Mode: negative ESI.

MsmsSpectrum(Id="S1", Precursor=880.6072, Z="1-", Energy=27.5, mz=np.array([91.975,168.045,259.243,283.265,303.233,309.280,329.248,357.281,534.352,799.015]), intensity=np.array([0.43,0.04,0.05,0.04,1.00,0.41,0.08,0.06,0.05,0.04]), ann=["","","C19H31-","C18H35O2-","C20H31O2-","C20H37O2-","C22H33O2-","C24H37O2-","",""])
Assignment: C49H87NO10P-; most likely C48H86NO8P as [M+HCOO]-. No structure assigned. Likely class: Glycerophospholipids. Estimated probability 0.95. Retention time: 653 s.

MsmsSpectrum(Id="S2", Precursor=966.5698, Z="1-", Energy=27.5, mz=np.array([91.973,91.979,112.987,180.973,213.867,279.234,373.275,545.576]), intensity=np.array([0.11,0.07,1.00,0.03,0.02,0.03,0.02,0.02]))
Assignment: No confident match or formula. Retention time: 692 s.

MsmsSpectrum(Id="S3", Precursor=856.6126, Z="1-", Energy=27.5, mz=np.array([168.044,283.264,305.249,508.341,796.586]), intensity=np.array([0.03,0.34,1.00,0.04,0.04]), ann=["","C18H35O2-","C20H33O2-","C25H51NO7P-","C45H83NO8P- (loss of C2H4O2)"])
Assignment: C47H87NO10P-; most likely C46H86NO8P as [M+HCOO]-. No structure assigned. Likely class: Glycerophospholipids. Estimated probability 1.00. Retention time: 726 s.

MsmsSpectrum(Id="S4", Precursor=830.5985, Z="1-", Energy=27.5, mz=np.array([91.974,97.940,168.044,279.233,281.249,283.265,351.711,372.942,508.342,770.575]), intensity=np.array([0.09,0.02,0.04,1.00,0.07,0.33,0.02,0.02,0.06,0.07]), ann=["","","C4H11NO4P-","C18H31O2-","C18H33O2-","C18H35O2-","","","C25H51NO7P-","C43H81NO8P- (loss of C2H4O2)"])
Assignment: C45H85NO10P-; most likely C44H84NO8P as [M+HCOO]-. No structure assigned. Likely class: Glycerophospholipids. Estimated probability 0.98. Retention time: 733 s.

MsmsSpectrum(Id="S5", Precursor=856.6118, Z="1-", Energy=27.5, mz=np.array([168.045,224.070,283.264,305.249,508.340,796.592]), intensity=np.array([0.03,0.02,0.35,1.00,0.06,0.05]), ann=["","","C18H35O2-","C20H33O2-","C25H51NO7P-","C45H83NO8P- (loss of C2H4O2)"])
Assignment: C47H87NO10P-; most likely C46H86NO8P as [M+HCOO]-. No structure assigned. Likely class: Glycerophospholipids. Estimated probability 1.00. Retention time: 746 s.

MsmsSpectrum(Id="S6", Precursor=856.6107, Z="1-", Energy=27.5, mz=np.array([74.998,91.975,126.971,168.044,168.162,283.264,305.213,305.249,796.642]), intensity=np.array([0.02,0.12,0.02,0.09,0.02,0.39,0.03,1.00,0.11]), ann=["","","","C4H11NO4P-","","C18H35O2-","","C20H33O2-",""])
Assignment: C47H87NO10P-; most likely C46H86NO8P as [M+HCOO]-. No structure assigned. Likely class: Glycerophospholipids. Estimated probability 0.98. Retention time: 769 s.

MsmsSpectrum(Id="S7", Precursor=846.6231, Z="1-", Energy=27.5, mz=np.array([59.014,91.972,91.978,281.249,283.264]), intensity=np.array([0.05,0.13,0.27,1.00,0.35]), ann=["C2H3O2-","","","C18H33O2-","C18H35O2-"])
Assignment: Composition C46H89NO10P-; not identified further. Likely class: Glycerophospholipids. Estimated probability 0.97. Retention time: 772 s.

MsmsSpectrum(Id="S8", Precursor=858.6253, Z="1-", Energy=27.5, mz=np.array([91.976,279.234,281.248,283.265,307.264,309.280,311.295,508.342,798.630,846.560]), intensity=np.array([0.24,0.19,0.22,0.36,1.00,0.09,0.06,0.06,0.07,0.05]), ann=["","C18H31O2-","C18H33O2-","C18H35O2-","C20H35O2-","C20H37O2-","C20H39O2-","C25H51NO7P-","",""])
Assignment: [M+HCOO]- of PC 38:2, C46H88NO8P. Estimated probability 0.93. Retention time: 791 s.

MsmsSpectrum(Id="S9", Precursor=858.6292, Z="1-", Energy=27.5, mz=np.array([91.973,91.979,132.052,168.045,279.233,283.264,307.265,311.296,508.337,798.605]), intensity=np.array([0.09,0.08,0.04,0.05,0.49,0.37,1.00,0.12,0.07,0.09]), ann=["","","","C4H11NO4P-","C18H31O2-","C18H35O2-","C20H35O2-","C20H39O2-","","C45H85NO8P- (loss of C2H4O2)"])
Assignment: [M+HCOO]- of PC 38:2, C46H88NO8P. Estimated probability 0.96. Retention time: 813 s.

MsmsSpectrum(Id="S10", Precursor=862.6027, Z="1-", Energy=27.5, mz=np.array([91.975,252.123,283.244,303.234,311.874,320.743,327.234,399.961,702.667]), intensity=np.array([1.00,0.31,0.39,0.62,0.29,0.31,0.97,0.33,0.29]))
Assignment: No confident match or formula. Retention time: 823 s.

MsmsSpectrum(Id="S11", Precursor=860.6398, Z="1-", Energy=27.5, mz=np.array([78.959,91.974,168.045,169.048,170.050,283.265,309.280,337.313,799.664,800.663]), intensity=np.array([0.08,0.27,0.29,0.08,0.07,0.43,1.00,0.07,0.16,0.70]), ann=["O3P-","","C4H11NO4P-","","","C18H35O2-","C20H37O2-","C22H41O2-","",""])
Assignment: C47H91NO10P-; most likely C46H90NO8P as [M+HCOO]-. No structure assigned. Likely class: Glycerophospholipids. Estimated probability 0.92. Retention time: 898 s.

MsmsSpectrum(Id="S12", Precursor=860.6416, Z="1-", Energy=27.5, mz=np.array([91.973,91.979,226.821,281.249,309.280,311.296,411.161,545.401,627.999,800.620]), intensity=np.array([0.25,0.13,0.09,1.00,0.48,0.30,0.11,0.11,0.10,0.14]), ann=["","","","C18H33O2-","C20H37O2-","C20H39O2-","","C30H58O6P-","","C45H87NO8P- (loss of C2H4O2)"])
Assignment: PC 18:1_20:0, C46H90NO8P, [M+HCOO]-; phosphatidylcholine by its class-specific fragments. Retention time: 919 s.

MsmsSpectrum(Id="S13", Precursor=799.6701, Z="1-", Energy=27.5, mz=np.array([78.959,91.975,168.044,192.924,234.257,261.096,342.159,386.913,721.547,799.671]), intensity=np.array([0.30,0.34,1.00,0.07,0.08,0.06,0.06,0.07,0.07,0.82]), ann=["O3P-","","C4H11NO4P-","","","","","","","C46H92N2O6P- precursor"])
Assignment: Composition C46H92N2O6P-; not identified further. Another ion of the same compound would help confirm this. Estimated probability 0.96. Retention time: 1004 s.

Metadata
MS platform: Thermo Q Exactive Orbitrap
This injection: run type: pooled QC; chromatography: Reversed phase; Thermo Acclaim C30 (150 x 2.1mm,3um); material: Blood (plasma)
Study: Diet modulates the protective effects of dimethyl fumarate mediated by the immunometabolic neutrophil receptor HCA2 - Lipidomics
